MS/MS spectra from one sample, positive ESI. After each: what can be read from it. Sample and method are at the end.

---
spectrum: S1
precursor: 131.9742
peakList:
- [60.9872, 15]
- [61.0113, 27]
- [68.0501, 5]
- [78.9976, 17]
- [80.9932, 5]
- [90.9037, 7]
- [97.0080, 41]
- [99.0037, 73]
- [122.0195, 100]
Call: Unassigned. tR 1.5 min.

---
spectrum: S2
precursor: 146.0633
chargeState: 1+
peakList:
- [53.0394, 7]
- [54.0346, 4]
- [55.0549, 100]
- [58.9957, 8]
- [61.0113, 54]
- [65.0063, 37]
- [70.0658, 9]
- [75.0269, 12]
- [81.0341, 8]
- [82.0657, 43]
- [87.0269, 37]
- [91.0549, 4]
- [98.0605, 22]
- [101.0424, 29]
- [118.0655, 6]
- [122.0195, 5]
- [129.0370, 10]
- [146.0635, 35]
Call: Fragments: 82.0657 C5H8N+, 61.0113 C2H5S+, 55.0549 C4H7+. Composition C6H12NOS+; not identified further. Likely class: Sulfoxides. tR 1.5 min.

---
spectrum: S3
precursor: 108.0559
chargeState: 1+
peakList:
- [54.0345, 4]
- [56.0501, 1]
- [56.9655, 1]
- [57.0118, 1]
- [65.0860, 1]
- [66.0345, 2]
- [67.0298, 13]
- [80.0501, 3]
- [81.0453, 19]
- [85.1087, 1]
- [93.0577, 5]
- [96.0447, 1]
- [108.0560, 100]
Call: Main product ions: 81.0453 C4H5N2+, 67.0298 C3H3N2+, 66.0345 C4H4N+, 54.0345 C3H4N+. Composition C5H6N3+; not identified further. tR 1.6 min.

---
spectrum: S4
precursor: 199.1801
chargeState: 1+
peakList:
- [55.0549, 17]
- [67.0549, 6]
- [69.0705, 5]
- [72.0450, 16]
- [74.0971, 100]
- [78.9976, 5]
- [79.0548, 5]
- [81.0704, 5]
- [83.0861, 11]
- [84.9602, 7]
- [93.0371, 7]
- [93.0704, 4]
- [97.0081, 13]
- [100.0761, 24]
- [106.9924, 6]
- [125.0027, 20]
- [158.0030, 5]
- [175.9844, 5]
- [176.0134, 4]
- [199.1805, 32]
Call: Peaks explained: 100.0761 C5H10NO+, 83.0861 C6H11+, 74.0971 C4H12N+, 72.0450 C3H6NO+, 67.0549 C5H7+, 55.0549 C4H7+. Ion C11H23N2O+, likely [M+H]+ of C11H22N2O; structure open. tR 1.7 min.
Candidates for C11H22N2O [M+H]+, with the chance of each: 3-cyclohexyl-1,1-diethylurea, CCN(CC)C(=O)NC1CCCCC1 (0.25); 3-(cyclopentylmethyl)-1,1-diethylurea, CCN(CC)C(=O)NCC1CCCC1 (0.04); none of these (0.71)

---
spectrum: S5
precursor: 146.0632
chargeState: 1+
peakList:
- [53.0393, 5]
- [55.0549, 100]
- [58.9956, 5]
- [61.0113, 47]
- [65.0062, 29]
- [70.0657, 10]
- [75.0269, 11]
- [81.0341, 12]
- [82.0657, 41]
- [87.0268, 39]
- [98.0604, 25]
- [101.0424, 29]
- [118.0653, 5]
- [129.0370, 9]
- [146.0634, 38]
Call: Main product ions: 82.0657 C5H8N+, 61.0113 C2H5S+, 55.0549 C4H7+. Composition C6H12NOS+; not identified further. Likely class: Sulfoxides. tR 1.7 min.

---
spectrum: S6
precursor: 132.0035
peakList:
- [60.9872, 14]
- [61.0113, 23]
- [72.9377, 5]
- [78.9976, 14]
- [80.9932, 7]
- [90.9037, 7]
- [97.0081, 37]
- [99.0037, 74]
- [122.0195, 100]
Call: Unassigned. tR 1.7 min.

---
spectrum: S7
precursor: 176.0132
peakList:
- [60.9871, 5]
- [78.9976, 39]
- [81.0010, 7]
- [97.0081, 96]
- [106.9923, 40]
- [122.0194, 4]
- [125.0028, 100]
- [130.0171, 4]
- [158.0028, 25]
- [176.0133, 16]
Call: Not annotated. tR 1.8 min.

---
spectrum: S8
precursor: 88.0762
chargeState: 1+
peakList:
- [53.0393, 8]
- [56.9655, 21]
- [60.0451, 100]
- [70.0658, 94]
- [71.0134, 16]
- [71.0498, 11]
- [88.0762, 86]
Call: Main product ions: 70.0658 C4H8N+, 60.0451 C2H6NO+. Ion C4H10NO+, likely [M+H]+ of C4H9NO; structure open. tR 1.8 min.
Candidates for C4H9NO [M+H]+, with the chance of each: N-ethylacetamide, CCNC(C)=O (0.41); 3-methylazetidin-2-ol, CC1CNC1O (0.06); 1-methylazetidin-2-ol, CN1CCC1O (0.06); 2-methylazetidin-2-ol, CC1(O)CCN1 (0.04); none of these (0.43)

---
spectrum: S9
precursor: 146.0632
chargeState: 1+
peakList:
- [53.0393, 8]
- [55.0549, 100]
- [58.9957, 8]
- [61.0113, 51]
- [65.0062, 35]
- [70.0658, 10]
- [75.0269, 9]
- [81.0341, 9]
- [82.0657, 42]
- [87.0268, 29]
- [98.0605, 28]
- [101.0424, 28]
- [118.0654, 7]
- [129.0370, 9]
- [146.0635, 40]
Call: Fragments: 101.0424 C5H9S+, 87.0268 C4H7S+, 82.0657 C5H8N+, 65.0062 CH5OS+, 61.0113 C2H5S+, 55.0549 C4H7+. Composition C6H12NOS+; not identified further. tR 1.9 min.

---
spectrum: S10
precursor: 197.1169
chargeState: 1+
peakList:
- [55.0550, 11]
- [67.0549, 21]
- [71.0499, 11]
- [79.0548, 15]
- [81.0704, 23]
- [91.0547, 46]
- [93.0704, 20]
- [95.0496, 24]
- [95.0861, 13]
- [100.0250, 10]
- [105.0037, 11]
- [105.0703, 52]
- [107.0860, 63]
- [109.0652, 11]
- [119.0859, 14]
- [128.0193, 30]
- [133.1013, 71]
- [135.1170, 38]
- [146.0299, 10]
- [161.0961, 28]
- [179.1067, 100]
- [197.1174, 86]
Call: Assigned ions: 179.1067 C11H15O2+, 133.1013 C10H13+, 107.0860 C8H11+. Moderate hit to Loliolide, CC1(C)CC(O)CC2(C)OC(=O)C=C12; C11H16O3 as [M+H]+. The formula is firmer than the structure. Class: Benzofurans. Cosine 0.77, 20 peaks. tR 1.9 min.

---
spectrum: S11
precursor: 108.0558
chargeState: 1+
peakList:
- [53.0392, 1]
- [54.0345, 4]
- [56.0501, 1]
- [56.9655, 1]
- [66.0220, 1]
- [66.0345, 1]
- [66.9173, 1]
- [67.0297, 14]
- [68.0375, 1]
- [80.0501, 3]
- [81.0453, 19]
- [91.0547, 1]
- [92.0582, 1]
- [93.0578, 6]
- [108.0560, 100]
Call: Composition C5H6N3+; not identified further. tR 1.9 min.

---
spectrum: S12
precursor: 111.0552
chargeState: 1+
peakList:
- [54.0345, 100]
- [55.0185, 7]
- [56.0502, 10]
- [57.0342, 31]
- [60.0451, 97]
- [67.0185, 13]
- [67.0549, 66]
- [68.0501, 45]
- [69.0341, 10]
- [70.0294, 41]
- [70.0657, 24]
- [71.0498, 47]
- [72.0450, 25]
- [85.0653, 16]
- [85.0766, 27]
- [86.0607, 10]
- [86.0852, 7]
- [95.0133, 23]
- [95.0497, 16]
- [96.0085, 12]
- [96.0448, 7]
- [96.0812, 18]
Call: Peaks explained: 71.0498 C4H7O+, 68.0501 C4H6N+, 54.0345 C3H4N+. Composition C5H7N2O+; not identified further. tR 2.0 min.

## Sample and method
Sample origin: Arabidopsis thaliana
Mass spectrometer: Q Exactive
Sample: treatment: wounding; setting: ambient light; genotype: sulfotransferase 2a mutant; method: C18 reverse phase, positive ESI, Q Exactive; material: leaves; extract: methanol-water (1:1); time: 3 h after wounding
Project: Athaliana WT mutant 0-6h positive mode
